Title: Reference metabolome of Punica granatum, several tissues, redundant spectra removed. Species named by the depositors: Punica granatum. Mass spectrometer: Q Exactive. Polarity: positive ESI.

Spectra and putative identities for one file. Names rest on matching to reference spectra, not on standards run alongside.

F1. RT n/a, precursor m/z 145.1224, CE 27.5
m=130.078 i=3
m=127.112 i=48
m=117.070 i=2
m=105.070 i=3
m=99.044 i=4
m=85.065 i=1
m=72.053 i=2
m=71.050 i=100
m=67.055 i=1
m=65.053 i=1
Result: Likely formula C8H16O2 ([M+H]+, ion C8H17O2+).
Candidates for C8H16O2 [M+H]+, with the chance of each: 5-Hydroxy-4-octanone, CCCC(=O)C(O)CCC (18%); something else (82%)
Peaks: 127.112 = C8H15O+ loss of H2O; 71.050 = C4H7O+ loss of C4H10O

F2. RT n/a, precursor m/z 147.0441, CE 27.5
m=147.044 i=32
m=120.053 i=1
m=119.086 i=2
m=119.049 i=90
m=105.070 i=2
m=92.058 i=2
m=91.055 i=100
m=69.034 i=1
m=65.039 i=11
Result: The ion is C9H7O2+.
Peaks: 147.044 = C9H7O2+ (precursor); 119.049 = C8H7O+ loss of CO; 91.055 = C7H7+ loss of C2O2; 65.039 = C5H5+ loss of C4H2O2

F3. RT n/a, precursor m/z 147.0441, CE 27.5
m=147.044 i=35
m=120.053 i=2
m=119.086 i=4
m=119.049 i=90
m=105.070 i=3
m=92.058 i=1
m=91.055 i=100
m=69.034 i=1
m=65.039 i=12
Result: The ion is C9H7O2+.
Peaks: 147.044 = C9H7O2+ (precursor); 119.049 = C8H7O+ loss of CO; 91.055 = C7H7+ loss of C2O2; 65.039 = C5H5+ loss of C4H2O2

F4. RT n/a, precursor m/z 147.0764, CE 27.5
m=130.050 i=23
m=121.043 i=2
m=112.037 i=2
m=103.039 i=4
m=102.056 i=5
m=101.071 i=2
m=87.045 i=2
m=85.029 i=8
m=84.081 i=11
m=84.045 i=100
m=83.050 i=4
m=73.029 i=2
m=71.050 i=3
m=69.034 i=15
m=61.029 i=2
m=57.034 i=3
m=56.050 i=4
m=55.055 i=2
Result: Neutral formula C5H10N2O3 ([M+H]+); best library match Glutamine, SMILES N=C(O)CCC(N)C(=O)O. Compound class: Organic acids and derivatives > Carboxylic acids and derivatives.
Peaks: 130.050 = C5H8NO3+ loss of NH3; 102.056 = C4H8NO2+ loss of CH3NO; 101.071 = C4H9N2O+ loss of CH2O2; 85.029 = C4H5O2+ loss of CH6N2O; 84.045 = C4H6NO+ loss of CH5NO2; 56.050 = C3H6N+ loss of C2H5NO3

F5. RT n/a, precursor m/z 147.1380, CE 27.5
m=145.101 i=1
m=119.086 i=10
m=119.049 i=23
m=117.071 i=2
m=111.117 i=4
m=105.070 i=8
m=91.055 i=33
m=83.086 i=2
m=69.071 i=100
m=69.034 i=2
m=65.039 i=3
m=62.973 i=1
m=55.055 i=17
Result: Likely formula C8H18O2 ([M+H]+, ion C8H19O2+).
Candidates for C8H18O2 [M+H]+, with the chance of each: 1,8-Octanediol, OCCCCCCCCO (14%); Etohexadiol, CCCC(O)C(CC)CO (5%); octane-1,7-diol, CC(O)CCCCCCO (4%); something else (77%)
Peaks: 111.117 = C8H15+ loss of 2 H2O; 69.071 = C5H9+ loss of C3H10O2; 55.055 = C4H7+ loss of C4H12O2
